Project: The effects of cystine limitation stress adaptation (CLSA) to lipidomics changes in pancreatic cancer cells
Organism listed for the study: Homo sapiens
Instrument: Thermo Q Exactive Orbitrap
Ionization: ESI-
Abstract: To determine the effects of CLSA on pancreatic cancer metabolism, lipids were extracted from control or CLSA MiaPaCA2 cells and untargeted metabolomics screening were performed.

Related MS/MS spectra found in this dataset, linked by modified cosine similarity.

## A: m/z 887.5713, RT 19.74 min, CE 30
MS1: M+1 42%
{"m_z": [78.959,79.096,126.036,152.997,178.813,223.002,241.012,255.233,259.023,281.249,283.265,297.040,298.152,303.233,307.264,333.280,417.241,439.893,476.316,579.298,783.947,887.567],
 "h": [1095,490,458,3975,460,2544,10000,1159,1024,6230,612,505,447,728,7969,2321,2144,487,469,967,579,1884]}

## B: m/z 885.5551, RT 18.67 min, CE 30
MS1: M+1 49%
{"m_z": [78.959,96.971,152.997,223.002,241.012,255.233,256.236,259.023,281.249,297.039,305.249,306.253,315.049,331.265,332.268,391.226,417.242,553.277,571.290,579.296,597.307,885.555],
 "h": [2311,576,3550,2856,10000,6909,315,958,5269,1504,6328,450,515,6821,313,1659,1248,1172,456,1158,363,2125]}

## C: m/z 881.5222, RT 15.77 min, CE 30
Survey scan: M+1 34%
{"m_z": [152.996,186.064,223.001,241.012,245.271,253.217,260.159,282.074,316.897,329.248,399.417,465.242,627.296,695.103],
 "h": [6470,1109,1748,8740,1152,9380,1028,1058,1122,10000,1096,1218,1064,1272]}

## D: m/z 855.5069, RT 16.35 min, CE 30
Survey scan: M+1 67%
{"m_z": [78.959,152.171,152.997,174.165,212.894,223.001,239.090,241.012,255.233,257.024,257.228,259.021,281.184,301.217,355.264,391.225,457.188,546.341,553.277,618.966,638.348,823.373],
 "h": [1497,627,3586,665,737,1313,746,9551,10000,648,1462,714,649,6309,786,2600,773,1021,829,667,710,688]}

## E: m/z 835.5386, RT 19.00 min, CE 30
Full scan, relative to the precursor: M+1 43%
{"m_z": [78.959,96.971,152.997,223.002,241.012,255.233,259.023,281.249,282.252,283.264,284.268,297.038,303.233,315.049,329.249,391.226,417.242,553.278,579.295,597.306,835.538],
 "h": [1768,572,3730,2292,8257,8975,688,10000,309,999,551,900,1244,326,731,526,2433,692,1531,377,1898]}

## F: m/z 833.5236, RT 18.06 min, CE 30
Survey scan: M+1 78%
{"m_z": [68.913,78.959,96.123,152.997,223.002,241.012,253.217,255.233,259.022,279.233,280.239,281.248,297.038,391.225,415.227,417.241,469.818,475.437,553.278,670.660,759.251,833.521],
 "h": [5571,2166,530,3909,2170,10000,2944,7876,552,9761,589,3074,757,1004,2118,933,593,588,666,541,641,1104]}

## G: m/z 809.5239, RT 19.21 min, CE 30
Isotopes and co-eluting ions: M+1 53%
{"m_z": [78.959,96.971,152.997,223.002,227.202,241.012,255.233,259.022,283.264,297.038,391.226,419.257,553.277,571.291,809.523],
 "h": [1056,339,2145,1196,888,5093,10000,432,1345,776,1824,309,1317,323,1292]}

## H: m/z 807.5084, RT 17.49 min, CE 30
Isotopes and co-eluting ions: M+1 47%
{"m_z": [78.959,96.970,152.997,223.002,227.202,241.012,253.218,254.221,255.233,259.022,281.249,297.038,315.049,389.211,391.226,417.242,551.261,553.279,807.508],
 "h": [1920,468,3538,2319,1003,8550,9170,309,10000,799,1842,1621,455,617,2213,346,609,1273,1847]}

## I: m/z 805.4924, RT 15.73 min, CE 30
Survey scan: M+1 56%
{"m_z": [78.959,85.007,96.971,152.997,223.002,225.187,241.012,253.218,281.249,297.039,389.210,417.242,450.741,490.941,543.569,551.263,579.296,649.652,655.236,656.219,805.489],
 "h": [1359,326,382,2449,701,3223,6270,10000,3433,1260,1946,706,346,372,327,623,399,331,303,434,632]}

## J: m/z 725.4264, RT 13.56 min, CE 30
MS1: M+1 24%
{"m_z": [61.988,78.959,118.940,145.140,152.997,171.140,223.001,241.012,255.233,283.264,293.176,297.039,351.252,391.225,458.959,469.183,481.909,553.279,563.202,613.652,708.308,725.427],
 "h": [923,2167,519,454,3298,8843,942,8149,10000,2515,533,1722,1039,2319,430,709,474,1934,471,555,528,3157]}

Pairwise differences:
E vs H: delta m/z 28.030, +C2H4
A vs E: delta m/z 52.033, +C4H4
E vs J: delta m/z 110.112, +C8H14
E vs G: delta m/z 26.015, +C2H2
B vs H: delta m/z 78.047, +C6H6
F vs H: delta m/z 26.015, +C2H2
C vs H: delta m/z 74.014, +C6H2
H vs I: delta m/z 2.016, +H2
D vs H: delta m/z 47.999, +C4

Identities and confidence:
E: Head-group and chain ions give phosphatidylinositol: PI 16:0_18:1, C43H81O13P, [M-H]-. Chain lengths come from the fragments; sn-positions and double-bond positions are open.
H: C41H76O13P-; most likely C41H77O13P as [M-H]-. No structure assigned. Class: Glycerophospholipids.
A: C47H84O13P-; most likely C47H85O13P as [M-H]-. No structure assigned.
J: Head-group and chain ions give phosphatidylinositol: PI 10:0_16:0, C35H67O13P, [M-H]-.
G: C41H78O13P-; most likely C41H79O13P as [M-H]-. No structure assigned.
B: Fragment formulas: 255.233 C16H31O2-, 241.012 C6H10O8P-. C47H82O13P-; most likely C47H83O13P as [M-H]-. No structure assigned.
F: C43H78O13P-; most likely C43H79O13P as [M-H]-. No structure assigned.
C: Assigned ions: 329.248 C22H33O2-, 253.217 C16H29O2-. PI 16:1_22:5, C47H79O13P, [M-H]-; phosphatidylinositol by its class-specific fragments.
I: Level 3: PI 16:1_16:1 | C41H75O13P | [M-H]-. Double-bond positions are not determined.
D: Assigned ions: 301.217 C20H29O2-, 255.233 C16H31O2-, 241.012 C6H10O8P-, 152.997 C3H6O5P-. Head-group and chain ions give phosphatidylinositol: PI 16:0_20:5, C45H77O13P, [M-H]-.
